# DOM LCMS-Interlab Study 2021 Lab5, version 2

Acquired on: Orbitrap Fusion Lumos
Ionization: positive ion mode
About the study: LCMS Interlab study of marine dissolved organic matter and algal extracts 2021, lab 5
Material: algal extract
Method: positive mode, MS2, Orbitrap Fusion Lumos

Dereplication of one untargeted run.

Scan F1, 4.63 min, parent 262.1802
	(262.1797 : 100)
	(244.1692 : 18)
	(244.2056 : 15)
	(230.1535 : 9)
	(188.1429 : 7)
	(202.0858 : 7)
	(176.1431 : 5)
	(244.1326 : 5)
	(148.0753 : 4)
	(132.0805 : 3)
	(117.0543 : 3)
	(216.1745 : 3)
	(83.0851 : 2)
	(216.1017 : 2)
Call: Ion formula C16H24NO2+; adduct and structure open.
Annotated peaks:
- 262.1797 C16H24NO2+ (precursor)
- 244.1692 C16H22NO+ (loss of H2O)
- 230.1535 C15H20NO+ (loss of CH4O)
- 216.1745 C15H22N+ (loss of CH2O2)
- 188.1429 C13H18N+ (loss of C3H6O2)
- 176.1431 C12H18N+ (loss of C4H6O2)
- 148.0753 C9H10NO+
- 132.0805 C9H10N+
- 83.0851 C6H11+

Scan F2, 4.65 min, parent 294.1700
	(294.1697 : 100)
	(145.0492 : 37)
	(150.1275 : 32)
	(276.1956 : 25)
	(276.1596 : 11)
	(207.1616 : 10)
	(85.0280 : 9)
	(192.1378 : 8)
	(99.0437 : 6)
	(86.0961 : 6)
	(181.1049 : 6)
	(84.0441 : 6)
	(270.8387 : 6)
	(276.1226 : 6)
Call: Ion formula C16H24NO4+; adduct and structure open.
Annotated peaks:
- 294.1697 C16H24NO4+ (precursor)
- 276.1596 C16H22NO3+ (loss of H2O)
- 207.1616 C13H21NO+•
- 192.1378 C12H18NO+
- 150.1275 C10H16N+
- 145.0492 C6H9O4+
- 99.0437 C5H7O2+
- 86.0961 C5H12N+
- 85.0280 C4H5O2+
- 84.0441 C4H6NO+

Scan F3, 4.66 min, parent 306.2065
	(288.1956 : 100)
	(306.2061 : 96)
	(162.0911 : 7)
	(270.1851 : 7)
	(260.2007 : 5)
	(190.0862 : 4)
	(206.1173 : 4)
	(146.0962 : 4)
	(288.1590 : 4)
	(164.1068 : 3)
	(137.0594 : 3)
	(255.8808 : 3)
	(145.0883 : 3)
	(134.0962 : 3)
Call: Ion formula C18H28NO3+; adduct and structure open.
Annotated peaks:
- 306.2061 C18H28NO3+ (precursor)
- 288.1956 C18H26NO2+ (loss of H2O)
- 270.1851 C18H24NO+ (loss of 2 H2O)
- 260.2007 C17H26NO+ (loss of CH2O2)
- 190.0862 C11H12NO2+
- 162.0911 C10H12NO+

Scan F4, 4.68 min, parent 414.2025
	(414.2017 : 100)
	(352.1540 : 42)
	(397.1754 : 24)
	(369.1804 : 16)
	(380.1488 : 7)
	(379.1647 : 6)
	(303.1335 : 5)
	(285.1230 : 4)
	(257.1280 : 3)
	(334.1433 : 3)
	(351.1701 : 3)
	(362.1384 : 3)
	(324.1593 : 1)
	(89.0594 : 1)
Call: Ion formula C22H28N3O5+; adduct and structure open.
Annotated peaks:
- 414.2017 C22H28N3O5+ (precursor)
- 397.1754 C22H25N2O5+ (loss of NH3)
- 379.1647 C22H23N2O4+ (loss of H2O + NH3)
- 369.1804 C21H25N2O4+ (loss of CH3NO)
- 352.1540 C21H22NO4+ (loss of CH6N2O)
- 351.1701 C21H23N2O3+ (loss of CH5NO2)
- 334.1433 C21H20NO3+ (loss of CH8N2O2)
- 303.1335 C16H19N2O4+
- 285.1230 C16H17N2O3+
- 257.1280 C15H17N2O2+

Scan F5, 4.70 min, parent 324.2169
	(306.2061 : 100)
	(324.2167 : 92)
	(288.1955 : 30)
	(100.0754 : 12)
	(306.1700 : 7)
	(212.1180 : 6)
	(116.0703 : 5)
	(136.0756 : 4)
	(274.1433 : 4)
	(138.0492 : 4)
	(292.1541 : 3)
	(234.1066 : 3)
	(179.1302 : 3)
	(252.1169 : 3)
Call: C18H30NO4+; most likely C18H29NO4 as [M+H]+. No structure assigned.
Ranked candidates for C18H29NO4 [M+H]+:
- CCCCCC(O)C=CCN(C)CC(O)c1ccc(O)c(O)c1: 12%
- not listed: 88%
Annotated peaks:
- 324.2167 C18H30NO4+ (precursor)
- 306.2061 C18H28NO3+ (loss of H2O)
- 288.1955 C18H26NO2+ (loss of 2 H2O)
- 136.0756 C8H10NO+
- 116.0703 C5H10NO2+
- 100.0754 C5H10NO+

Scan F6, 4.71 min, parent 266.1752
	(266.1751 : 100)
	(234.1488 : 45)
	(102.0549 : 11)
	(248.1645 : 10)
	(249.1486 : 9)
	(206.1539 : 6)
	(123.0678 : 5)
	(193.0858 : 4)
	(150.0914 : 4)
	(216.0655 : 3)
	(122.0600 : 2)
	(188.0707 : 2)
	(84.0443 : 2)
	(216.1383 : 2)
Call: Ion formula C15H24NO3+; adduct and structure open.
Annotated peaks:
- 266.1751 C15H24NO3+ (precursor)
- 249.1486 C15H21O3+ (loss of NH3)
- 248.1645 C15H22NO2+ (loss of H2O)
- 234.1488 C14H20NO2+ (loss of CH4O)
- 206.1539 C13H20NO+ (loss of C2H4O2)
- 193.0858 C11H13O3+ (loss of C4H11N)
- 150.0914 C9H12NO+
- 123.0678 C7H9NO+•
- 122.0600 C7H8NO+
- 102.0549 C4H8NO2+
- 84.0443 C4H6NO+

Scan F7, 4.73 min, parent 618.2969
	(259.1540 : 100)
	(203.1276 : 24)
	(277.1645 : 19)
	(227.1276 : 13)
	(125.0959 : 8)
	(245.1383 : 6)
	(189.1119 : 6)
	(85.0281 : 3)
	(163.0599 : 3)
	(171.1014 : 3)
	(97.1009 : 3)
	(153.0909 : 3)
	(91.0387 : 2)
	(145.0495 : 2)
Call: C25H48NO16+; most likely C25H44O16 as [M+NH4]+. No structure assigned. Likely class: Glycerolipids.
Ranked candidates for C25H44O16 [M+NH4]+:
- COC(=O)CCCCCCCC(=O)OCC(COC1OC(CO)C(O)C(O)C1O)OC1OC(CO)C(O)C(O)C1O (in silico): 9%
- COC(=O)CCCCCCCC(=O)OCC(O)COC1OC(COC2OC(CO)C(O)C(O)C2O)C(O)C(O)C1O (in silico): 3%
- not listed: 88%
Annotated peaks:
- 277.1645 C13H25O6+
- 259.1540 C13H23O5+
- 245.1383 C12H21O5+
- 227.1276 C12H19O4+
- 203.1276 C10H19O4+
- 189.1119 C9H17O4+
- 125.0959 C8H13O+

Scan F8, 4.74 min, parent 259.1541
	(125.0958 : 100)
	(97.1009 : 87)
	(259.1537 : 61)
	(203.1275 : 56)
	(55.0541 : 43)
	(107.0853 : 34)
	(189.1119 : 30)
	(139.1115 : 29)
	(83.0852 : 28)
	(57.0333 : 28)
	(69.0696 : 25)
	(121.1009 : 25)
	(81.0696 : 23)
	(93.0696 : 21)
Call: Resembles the [M+H]+ spectrum of Diethyl 2-methyl-3-oxosuccinate (CCOC(=O)C(=O)C(C)C(=O)OCC, m/z 203.0914); the precursor differs by +C4H8. Ion C13H23O5+, neutral C13H22O5. The formula is firmer than the structure. Possibly an in-source product of F7.
Annotated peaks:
- 259.1537 C13H23O5+ (precursor)
- 203.1275 C10H19O4+ (loss of C3H4O)
- 125.0958 C8H13O+
- 107.0853 C8H11+
- 97.1009 C7H13+
- 93.0696 C7H9+
- 83.0852 C6H11+
- 81.0696 C6H9+
- 69.0696 C5H9+
- 57.0333 C3H5O+
- 55.0541 C4H7+

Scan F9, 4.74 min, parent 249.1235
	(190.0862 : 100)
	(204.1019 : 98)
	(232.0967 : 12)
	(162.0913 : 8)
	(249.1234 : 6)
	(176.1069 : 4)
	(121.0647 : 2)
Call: C13H17N2O3+; most likely C13H16N2O3 as [M+H]+. No structure assigned.
Ranked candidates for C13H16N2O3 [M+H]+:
- 2-(5-methoxy-1,3-dimethyl-2-oxoindol-3-yl)acetamide, COc1ccc2c(c1)C(C)(CC(N)=O)C(=O)N2C: 30%
- not listed: 70%
Annotated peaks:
- 249.1234 C13H17N2O3+ (precursor)
- 232.0967 C13H14NO3+ (loss of NH3)
- 204.1019 C12H14NO2+ (loss of CH3NO)
- 190.0862 C11H12NO2+ (loss of C2H5NO)
- 162.0913 C10H12NO+ (loss of C3H5NO2)

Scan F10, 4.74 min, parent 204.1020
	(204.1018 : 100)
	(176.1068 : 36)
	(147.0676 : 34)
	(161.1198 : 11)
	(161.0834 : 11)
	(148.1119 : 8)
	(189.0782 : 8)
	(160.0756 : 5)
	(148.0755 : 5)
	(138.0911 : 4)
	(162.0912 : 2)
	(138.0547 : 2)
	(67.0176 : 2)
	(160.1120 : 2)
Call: Ion formula C12H14NO2+; adduct and structure open.
Annotated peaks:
- 204.1018 C12H14NO2+ (precursor)
- 189.0782 C11H11NO2+•
- 176.1068 C11H14NO+ (loss of CO)
- 162.0912 C10H12NO+ (loss of C2H2O)
- 161.0834 C10H11NO+•
- 160.1120 C11H14N+ (loss of CO2)
- 160.0756 C10H10NO+ (loss of C2H4O)
- 148.1119 C10H14N+ (loss of C2O2)
- 148.0755 C9H10NO+ (loss of C3H4O)
- 147.0676 C9H9NO+•
- 138.0911 C8H12NO+ (loss of C4H2O)
- 138.0547 C7H8NO2+ (loss of C5H6)
- 67.0176 C4H3O+

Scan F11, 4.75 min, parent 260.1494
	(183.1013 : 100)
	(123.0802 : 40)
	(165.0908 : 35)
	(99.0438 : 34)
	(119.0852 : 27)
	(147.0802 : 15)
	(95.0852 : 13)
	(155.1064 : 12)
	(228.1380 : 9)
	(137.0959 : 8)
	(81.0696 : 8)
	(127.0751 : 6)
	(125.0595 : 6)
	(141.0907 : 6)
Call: Ion formula C12H22NO5+; adduct and structure open.
Annotated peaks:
- 183.1013 C10H15O3+ (loss of C2H7NO2)
- 165.0908 C10H13O2+ (loss of C2H9NO3)
- 155.1064 C9H15O2+
- 147.0802 C10H11O+
- 141.0907 C8H13O2+
- 137.0959 C9H13O+
- 127.0751 C7H11O2+
- 125.0595 C7H9O2+
- 123.0802 C8H11O+
- 119.0852 C9H11+
- 99.0438 C5H7O2+
- 95.0852 C7H11+
- 81.0696 C6H9+

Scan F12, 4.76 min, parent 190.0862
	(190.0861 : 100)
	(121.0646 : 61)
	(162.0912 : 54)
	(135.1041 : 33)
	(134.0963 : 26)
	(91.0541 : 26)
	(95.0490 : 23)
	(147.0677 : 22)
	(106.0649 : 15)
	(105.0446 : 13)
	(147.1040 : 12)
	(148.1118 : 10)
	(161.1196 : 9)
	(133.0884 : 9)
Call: Ion formula C11H12NO2+; adduct and structure open.
Annotated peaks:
- 190.0861 C11H12NO2+ (precursor)
- 162.0912 C10H12NO+ (loss of CO)
- 147.0677 C9H9NO+•
- 134.0963 C9H12N+ (loss of C2O2)
- 121.0646 C8H9O+ (loss of C3H3NO)
- 106.0649 C7H8N+ (loss of C4H4O2)
- 95.0490 C6H7O+ (loss of C5H5NO)
- 91.0541 C7H7+ (loss of C4H5NO2)

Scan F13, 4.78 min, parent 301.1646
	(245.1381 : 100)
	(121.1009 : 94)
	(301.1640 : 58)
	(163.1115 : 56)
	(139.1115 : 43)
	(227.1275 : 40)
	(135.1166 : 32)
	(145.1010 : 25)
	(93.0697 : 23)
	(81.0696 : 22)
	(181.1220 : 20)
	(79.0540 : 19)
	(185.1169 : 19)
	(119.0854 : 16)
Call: Ion formula C15H25O6+; adduct and structure open.
Annotated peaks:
- 301.1640 C15H25O6+ (precursor)
- 245.1381 C12H21O5+ (loss of C3H4O)
- 227.1275 C12H19O4+ (loss of C3H6O2)
- 185.1169 C10H17O3+
- 181.1220 C11H17O2+
- 163.1115 C11H15O+
- 145.1010 C11H13+
- 139.1115 C9H15O+
- 135.1166 C10H15+
- 121.1009 C9H13+
- 119.0854 C9H11+
- 93.0697 C7H9+
- 81.0696 C6H9+
- 79.0540 C6H7+

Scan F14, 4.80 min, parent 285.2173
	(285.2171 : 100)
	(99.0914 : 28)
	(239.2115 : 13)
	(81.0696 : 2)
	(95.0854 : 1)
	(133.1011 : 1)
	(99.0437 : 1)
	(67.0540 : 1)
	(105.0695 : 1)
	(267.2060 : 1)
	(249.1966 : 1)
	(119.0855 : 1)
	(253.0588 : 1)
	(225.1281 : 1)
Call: C15H29N2O3+; most likely C15H28N2O3 as [M+H]+. No structure assigned.
Annotated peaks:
- 285.2171 C15H29N2O3+ (precursor)
- 239.2115 C14H27N2O+ (loss of CH2O2)
- 99.0914 C5H11N2+
- 81.0696 C6H9+

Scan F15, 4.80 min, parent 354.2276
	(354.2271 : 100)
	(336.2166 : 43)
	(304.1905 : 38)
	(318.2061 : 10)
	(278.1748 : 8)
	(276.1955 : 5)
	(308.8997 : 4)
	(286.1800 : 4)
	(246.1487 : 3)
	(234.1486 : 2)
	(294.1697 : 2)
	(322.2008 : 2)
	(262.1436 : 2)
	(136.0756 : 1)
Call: C19H32NO5+; most likely C19H31NO5 as [M+H]+. No structure assigned.
Annotated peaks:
- 354.2271 C19H32NO5+ (precursor)
- 336.2166 C19H30NO4+ (loss of H2O)
- 322.2008 C18H28NO4+ (loss of CH4O)
- 318.2061 C19H28NO3+ (loss of 2 H2O)
- 304.1905 C18H26NO3+ (loss of CH6O2)
- 294.1697 C16H24NO4+ (loss of C3H8O)
- 286.1800 C18H24NO2+ (loss of CH8O3)
- 278.1748 C16H24NO3+ (loss of C3H8O2)
- 276.1955 C17H26NO2+ (loss of C2H6O3)
- 234.1486 C14H20NO2+

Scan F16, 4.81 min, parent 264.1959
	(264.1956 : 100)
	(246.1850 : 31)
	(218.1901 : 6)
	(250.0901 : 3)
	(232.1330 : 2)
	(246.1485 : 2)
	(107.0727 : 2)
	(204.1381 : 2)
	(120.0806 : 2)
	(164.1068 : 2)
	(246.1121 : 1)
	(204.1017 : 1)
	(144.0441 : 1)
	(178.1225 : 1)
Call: C16H26NO2+; most likely C16H25NO2 as [M+H]+. No structure assigned.
Ranked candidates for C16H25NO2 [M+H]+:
- 11-pyridin-4-ylundecanoic acid, O=C(O)CCCCCCCCCCc1ccncc1: 10%
- 11-pyridin-2-ylundecanoic acid, O=C(O)CCCCCCCCCCc1ccccn1: 9%
- not listed: 81%
Annotated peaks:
- 264.1956 C16H26NO2+ (precursor)
- 246.1850 C16H24NO+ (loss of H2O)
- 218.1901 C15H24N+ (loss of CH2O2)
- 204.1381 C13H18NO+ (loss of C3H8O)
- 164.1068 C10H14NO+
- 120.0806 C8H10N+

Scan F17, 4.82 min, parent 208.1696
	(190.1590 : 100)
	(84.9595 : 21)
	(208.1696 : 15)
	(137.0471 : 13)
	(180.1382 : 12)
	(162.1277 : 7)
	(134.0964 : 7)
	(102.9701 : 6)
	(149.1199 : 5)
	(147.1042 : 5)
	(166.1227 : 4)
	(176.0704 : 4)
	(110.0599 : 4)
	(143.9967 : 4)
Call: C13H22NO+; most likely C13H21NO as [M+H]+. No structure assigned.
Ranked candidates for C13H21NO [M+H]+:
- 2-(pentan-2-ylamino)-1-phenylethanol, CCCC(C)NCC(O)c1ccccc1: 6%
- 2-(pentylamino)-1-phenylethanol, CCCCCNCC(O)c1ccccc1: 3%
- 2-(3-methylbutylamino)-1-phenylethanol, CC(C)CCNCC(O)c1ccccc1: 3%
- not listed: 88%
Annotated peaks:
- 208.1696 C13H22NO+ (precursor)
- 190.1590 C13H20N+ (loss of H2O)
- 180.1382 C11H18NO+ (loss of C2H4)
- 166.1227 C10H16NO+ (loss of C3H6)
- 162.1277 C11H16N+ (loss of C2H6O)
- 134.0964 C9H12N+ (loss of C4H10O)

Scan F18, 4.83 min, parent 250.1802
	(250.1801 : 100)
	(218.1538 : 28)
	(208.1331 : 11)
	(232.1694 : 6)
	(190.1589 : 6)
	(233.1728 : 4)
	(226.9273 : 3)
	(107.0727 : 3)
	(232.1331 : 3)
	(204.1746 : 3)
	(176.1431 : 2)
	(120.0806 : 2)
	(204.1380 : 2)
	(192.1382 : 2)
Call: C15H24NO2+; most likely C15H23NO2 as [M+H]+. No structure assigned.
Annotated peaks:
- 250.1801 C15H24NO2+ (precursor)
- 232.1694 C15H22NO+ (loss of H2O)
- 218.1538 C14H20NO+ (loss of CH4O)
- 208.1331 C12H18NO2+ (loss of C3H6)
- 204.1746 C14H22N+ (loss of CH2O2)
- 204.1380 C13H18NO+ (loss of C2H6O)
- 192.1382 C12H18NO+ (loss of C3H6O)
- 190.1589 C13H20N+ (loss of C2H4O2)
- 176.1431 C12H18N+ (loss of C3H6O2)
- 120.0806 C8H10N+

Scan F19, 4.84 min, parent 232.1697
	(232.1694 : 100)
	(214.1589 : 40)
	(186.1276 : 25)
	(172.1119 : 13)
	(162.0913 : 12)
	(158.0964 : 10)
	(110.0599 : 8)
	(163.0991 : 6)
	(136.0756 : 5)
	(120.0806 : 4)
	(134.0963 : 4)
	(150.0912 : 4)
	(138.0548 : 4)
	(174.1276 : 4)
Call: Ion formula C15H22NO+; adduct and structure open.
Annotated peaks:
- 232.1694 C15H22NO+ (precursor)
- 214.1589 C15H20N+ (loss of H2O)
- 186.1276 C13H16N+ (loss of C2H6O)
- 174.1276 C12H16N+ (loss of C3H6O)
- 172.1119 C12H14N+ (loss of C3H8O)
- 163.0991 C10H13NO+•
- 162.0913 C10H12NO+ (loss of C5H10)
- 158.0964 C11H12N+ (loss of C4H10O)
- 150.0912 C9H12NO+ (loss of C6H10)
- 136.0756 C8H10NO+ (loss of C7H12)
- 134.0963 C9H12N+ (loss of C6H10O)
- 120.0806 C8H10N+
- 110.0599 C6H8NO+

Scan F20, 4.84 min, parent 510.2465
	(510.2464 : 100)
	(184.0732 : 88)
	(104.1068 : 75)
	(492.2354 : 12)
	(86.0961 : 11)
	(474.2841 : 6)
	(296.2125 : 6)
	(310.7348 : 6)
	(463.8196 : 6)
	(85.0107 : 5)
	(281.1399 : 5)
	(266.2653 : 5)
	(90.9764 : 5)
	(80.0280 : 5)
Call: Ion C27H37NNaO7+; neutral C27H37NO7, RDBE 10; structure open.
Annotated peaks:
- 510.2464 C27H37NNaO7+ (precursor)
- 492.2354 C27H35NNaO6+ (loss of H2O)
- 184.0732 C10H11NNaO+
- 104.1068 C5H14NO+
- 86.0961 C5H12N+

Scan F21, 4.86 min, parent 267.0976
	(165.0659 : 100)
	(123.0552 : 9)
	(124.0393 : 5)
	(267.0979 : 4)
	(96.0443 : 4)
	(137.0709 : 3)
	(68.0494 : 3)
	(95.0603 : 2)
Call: Best ion formula, uncertain: C12H15N2O5+.
Annotated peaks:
- 267.0979 C12H15N2O5+ (precursor)
- 165.0659 C8H9N2O2+
- 124.0393 C6H6NO2+
- 123.0552 C6H7N2O+

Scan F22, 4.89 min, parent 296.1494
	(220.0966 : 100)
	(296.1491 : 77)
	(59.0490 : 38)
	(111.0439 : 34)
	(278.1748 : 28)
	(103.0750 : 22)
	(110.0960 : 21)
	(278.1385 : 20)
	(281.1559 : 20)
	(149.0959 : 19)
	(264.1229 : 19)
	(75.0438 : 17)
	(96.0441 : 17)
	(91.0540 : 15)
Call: Ion formula C15H22NO5+; adduct and structure open.
Annotated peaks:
- 296.1491 C15H22NO5+ (precursor)
- 278.1385 C15H20NO4+ (loss of H2O)
- 264.1229 C14H18NO4+ (loss of CH4O)
- 220.0966 C12H14NO3+ (loss of C3H8O2)
- 149.0959 C10H13O+
- 111.0439 C6H7O2+
- 110.0960 C7H12N+
- 103.0750 C5H11O2+
- 96.0441 C5H6NO+
- 91.0540 C7H7+
- 75.0438 C3H7O2+
- 59.0490 C3H7O+

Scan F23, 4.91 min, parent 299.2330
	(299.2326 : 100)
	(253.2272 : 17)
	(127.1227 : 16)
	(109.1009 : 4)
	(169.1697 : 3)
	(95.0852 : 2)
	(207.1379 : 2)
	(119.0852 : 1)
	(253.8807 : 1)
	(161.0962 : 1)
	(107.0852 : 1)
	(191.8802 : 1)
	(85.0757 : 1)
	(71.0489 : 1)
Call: C16H31N2O3+; most likely C16H30N2O3 as [M+H]+. No structure assigned.
Annotated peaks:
- 299.2326 C16H31N2O3+ (precursor)
- 253.2272 C15H29N2O+ (loss of CH2O2)
- 207.1379 C13H19O2+ (loss of C3H12N2O)
- 169.1697 C10H21N2+
- 161.0962 C11H13O+
- 127.1227 C7H15N2+
- 119.0852 C9H11+
- 109.1009 C8H13+
- 107.0852 C8H11+
- 95.0852 C7H11+
- 85.0757 C4H9N2+
- 71.0489 C4H7O+

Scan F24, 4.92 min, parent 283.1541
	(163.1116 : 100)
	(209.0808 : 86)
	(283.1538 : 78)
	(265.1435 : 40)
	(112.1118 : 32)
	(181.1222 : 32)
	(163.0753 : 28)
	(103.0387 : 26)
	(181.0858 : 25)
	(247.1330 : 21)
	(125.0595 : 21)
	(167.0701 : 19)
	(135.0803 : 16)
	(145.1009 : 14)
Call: C15H23O5+; most likely C15H22O5 as [M+H]+. No structure assigned.
Ranked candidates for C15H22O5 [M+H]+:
- artemisinin, CC1CCC2C(C)C(=O)OC3OC4(C)CCC1C32OO4: 25%
- CC1CCC2C(C)C(=O)OC23C2OOC(C)(CCC13)O2: 9%
- CC1CCC23OOC(C)(O2)C2OC3(C1)C(C)C(=O)C2C: 6%
- Pleurospiroketal E, CC1=C2CCC(C)(O)C(O)C2OC12OC(C)(C)CC2=O: 6%
- not listed: 54%
Annotated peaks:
- 283.1538 C15H23O5+ (precursor)
- 265.1435 C15H21O4+ (loss of H2O)
- 247.1330 C15H19O3+ (loss of 2 H2O)
- 209.0808 C11H13O4+ (loss of C4H10O)
- 181.1222 C11H17O2+
- 181.0858 C10H13O3+
- 167.0701 C9H11O3+
- 163.1116 C11H15O+
- 163.0753 C10H11O2+
- 145.1009 C11H13+
- 135.0803 C9H11O+
- 125.0595 C7H9O2+
- 103.0387 C4H7O3+

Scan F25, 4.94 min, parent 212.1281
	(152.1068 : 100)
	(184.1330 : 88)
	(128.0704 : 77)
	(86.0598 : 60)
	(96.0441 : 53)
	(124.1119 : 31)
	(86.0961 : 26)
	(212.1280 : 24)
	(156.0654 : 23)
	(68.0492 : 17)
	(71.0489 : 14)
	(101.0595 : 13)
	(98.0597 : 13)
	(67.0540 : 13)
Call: Ion formula C11H18NO3+; adduct and structure open. Likely class: Carboxylic acids and derivatives.
Annotated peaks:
- 212.1280 C11H18NO3+ (precursor)
- 184.1330 C10H18NO2+ (loss of CO)
- 156.0654 C7H10NO3+ (loss of C4H8)
- 152.1068 C9H14NO+ (loss of C2H4O2)
- 128.0704 C6H10NO2+ (loss of C5H8O)
- 124.1119 C8H14N+ (loss of C3H4O3)
- 101.0595 C5H9O2+
- 98.0597 C5H8NO+
- 96.0441 C5H6NO+
- 86.0961 C5H12N+
- 86.0598 C4H8NO+
- 71.0489 C4H7O+
- 68.0492 C4H6N+
- 67.0540 C5H7+

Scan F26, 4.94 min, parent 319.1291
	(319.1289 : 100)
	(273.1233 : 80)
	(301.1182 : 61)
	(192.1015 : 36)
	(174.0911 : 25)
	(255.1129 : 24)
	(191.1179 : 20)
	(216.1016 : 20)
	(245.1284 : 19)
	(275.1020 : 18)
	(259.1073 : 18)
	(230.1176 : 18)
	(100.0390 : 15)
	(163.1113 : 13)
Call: Ion formula C16H19N2O5+; adduct and structure open.
Annotated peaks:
- 319.1289 C16H19N2O5+ (precursor)
- 301.1182 C16H17N2O4+ (loss of H2O)
- 275.1020 C14H15N2O4+ (loss of C2H4O)
- 273.1233 C15H17N2O3+ (loss of CH2O2)
- 259.1073 C14H15N2O3+ (loss of C2H4O2)
- 255.1129 C15H15N2O2+ (loss of CH2O2 + H2O)
- 245.1284 C14H17N2O2+ (loss of C2H2O3)
- 230.1176 C14H16NO2+ (loss of C2H3NO3)
- 216.1016 C13H14NO2+
- 192.1015 C11H14NO2+
- 191.1179 C11H15N2O+
- 174.0911 C11H12NO+
- 163.1113 C11H15O+
- 100.0390 C4H6NO2+

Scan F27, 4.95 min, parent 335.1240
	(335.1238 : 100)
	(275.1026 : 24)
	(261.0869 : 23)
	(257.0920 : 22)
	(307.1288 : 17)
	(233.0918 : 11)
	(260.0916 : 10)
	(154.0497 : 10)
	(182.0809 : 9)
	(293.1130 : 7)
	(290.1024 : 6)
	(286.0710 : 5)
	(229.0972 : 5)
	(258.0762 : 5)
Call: Ion formula C16H19N2O6+; adduct and structure open.
Annotated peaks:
- 335.1238 C16H19N2O6+ (precursor)
- 307.1288 C15H19N2O5+ (loss of CO)
- 293.1130 C14H17N2O5+ (loss of C2H2O)
- 290.1024 C15H16NO5+ (loss of CH3NO)
- 286.0710 C15H12NO5+ (loss of CH7NO)
- 275.1026 C14H15N2O4+ (loss of C2H4O2)
- 261.0869 C13H13N2O4+ (loss of C3H6O2)
- 260.0916 C14H14NO4+ (loss of C2H5NO2)
- 258.0762 C14H12NO4+ (loss of C2H7NO2)
- 257.0920 C14H13N2O3+ (loss of C2H6O3)
- 233.0918 C12H13N2O3+
- 229.0972 C13H13N2O2+
- 182.0809 C9H12NO3+
- 154.0497 C7H8NO3+

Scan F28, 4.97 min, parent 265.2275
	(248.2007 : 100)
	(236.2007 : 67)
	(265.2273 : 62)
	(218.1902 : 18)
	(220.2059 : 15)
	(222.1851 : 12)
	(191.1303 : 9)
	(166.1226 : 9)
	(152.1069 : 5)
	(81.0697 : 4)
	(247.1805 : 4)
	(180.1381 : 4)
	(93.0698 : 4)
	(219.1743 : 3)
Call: Ion formula C16H29N2O+; adduct and structure open.
Annotated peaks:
- 265.2273 C16H29N2O+ (precursor)
- 248.2007 C16H26NO+ (loss of NH3)
- 236.2007 C15H26NO+ (loss of CH3N)
- 222.1851 C14H24NO+ (loss of C2H5N)
- 220.2059 C15H26N+ (loss of CH3NO)
- 218.1902 C15H24N+ (loss of CH5NO)
- 166.1226 C10H16NO+ (loss of C6H13N)
- 152.1069 C9H14NO+
- 81.0697 C6H9+

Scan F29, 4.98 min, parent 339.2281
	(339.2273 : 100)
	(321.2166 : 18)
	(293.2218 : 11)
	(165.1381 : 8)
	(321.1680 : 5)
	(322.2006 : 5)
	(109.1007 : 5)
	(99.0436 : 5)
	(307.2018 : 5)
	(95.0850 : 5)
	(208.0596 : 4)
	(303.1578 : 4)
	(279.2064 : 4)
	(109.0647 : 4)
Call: Ion formula C18H31N2O4+; adduct and structure open.
Annotated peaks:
- 339.2273 C18H31N2O4+ (precursor)
- 322.2006 C18H28NO4+ (loss of NH3)
- 321.2166 C18H29N2O3+ (loss of H2O)
- 307.2018 C17H27N2O3+ (loss of CH4O)
- 293.2218 C17H29N2O2+ (loss of CH2O2)
- 279.2064 C16H27N2O2+ (loss of C2H4O2)
- 165.1381 C10H17N2+
- 109.1007 C8H13+
- 109.0647 C7H9O+
- 99.0436 C5H7O2+
- 95.0850 C7H11+

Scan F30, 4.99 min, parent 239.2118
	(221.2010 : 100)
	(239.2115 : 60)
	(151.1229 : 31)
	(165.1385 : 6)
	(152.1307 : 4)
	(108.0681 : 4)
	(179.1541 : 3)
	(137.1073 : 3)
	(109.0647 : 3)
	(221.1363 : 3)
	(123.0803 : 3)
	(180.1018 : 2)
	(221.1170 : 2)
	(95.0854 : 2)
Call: C14H27N2O+; most likely C14H26N2O as [M+H]+. No structure assigned.
Annotated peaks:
- 239.2115 C14H27N2O+ (precursor)
- 221.2010 C14H25N2+ (loss of H2O)
- 165.1385 C10H17N2+ (loss of C4H10O)
- 151.1229 C9H15N2+ (loss of C5H12O)

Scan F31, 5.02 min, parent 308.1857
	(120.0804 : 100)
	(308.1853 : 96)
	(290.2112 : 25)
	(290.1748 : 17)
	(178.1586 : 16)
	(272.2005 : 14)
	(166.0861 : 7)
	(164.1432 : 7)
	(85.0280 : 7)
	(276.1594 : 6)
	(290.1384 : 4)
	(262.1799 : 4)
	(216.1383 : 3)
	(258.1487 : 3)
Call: C17H26NO4+; most likely C17H25NO4 as [M+H]+. No structure assigned. Likely class: Carboxylic acids and derivatives.
Annotated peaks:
- 308.1853 C17H26NO4+ (precursor)
- 290.1748 C17H24NO3+ (loss of H2O)
- 276.1594 C16H22NO3+ (loss of CH4O)
- 262.1799 C16H24NO2+ (loss of CH2O2)
- 178.1586 C12H20N+
- 166.0861 C9H12NO2+
- 164.1432 C11H18N+
- 120.0804 C8H10N+
- 85.0280 C4H5O2+

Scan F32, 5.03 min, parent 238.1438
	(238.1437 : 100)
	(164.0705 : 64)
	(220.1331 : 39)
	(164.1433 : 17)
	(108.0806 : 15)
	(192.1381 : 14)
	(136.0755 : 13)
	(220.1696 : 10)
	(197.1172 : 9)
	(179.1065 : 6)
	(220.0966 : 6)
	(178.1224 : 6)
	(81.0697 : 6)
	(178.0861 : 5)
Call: Ion formula C13H20NO3+; adduct and structure open.
Annotated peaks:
- 238.1437 C13H20NO3+ (precursor)
- 220.1331 C13H18NO2+ (loss of H2O)
- 197.1172 C11H17O3+ (loss of C2H3N)
- 192.1381 C12H18NO+ (loss of CH2O2)
- 179.1065 C11H15O2+ (loss of C2H5NO)
- 178.1224 C11H16NO+ (loss of C2H4O2)
- 178.0861 C10H12NO2+ (loss of C3H8O)
- 164.1433 C11H18N+ (loss of C2H2O3)
- 164.0705 C9H10NO2+ (loss of C4H10O)
- 136.0755 C8H10NO+
- 108.0806 C7H10N+
- 81.0697 C6H9+

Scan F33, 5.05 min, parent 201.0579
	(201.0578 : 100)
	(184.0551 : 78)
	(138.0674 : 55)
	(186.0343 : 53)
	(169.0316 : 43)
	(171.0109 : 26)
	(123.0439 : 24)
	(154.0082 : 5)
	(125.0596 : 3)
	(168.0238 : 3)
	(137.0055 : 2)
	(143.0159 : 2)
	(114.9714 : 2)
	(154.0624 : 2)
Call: C9H13O3S+; most likely C9H12O3S as [M+H]+. No structure assigned.
Ranked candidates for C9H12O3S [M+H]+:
- 1,4-dimethoxy-2-methylsulfinylbenzene, COc1ccc(OC)c(S(C)=O)c1: 6%
- 1,2-dimethoxy-4-methylsulfinylbenzene, COc1ccc(S(C)=O)cc1OC: 6%
- not listed: 88%
Annotated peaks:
- 201.0578 C9H13O3S+ (precursor)
- 186.0343 C8H10O3S+•
- 184.0551 C9H12O2S+•
- 171.0109 C7H7O3S+ (loss of C2H6)
- 169.0316 C8H9O2S+ (loss of CH4O)
- 138.0674 C8H10O2+•
- 125.0596 C7H9O2+ (loss of C2H4OS)
- 123.0439 C7H7O2+ (loss of C2H6OS)
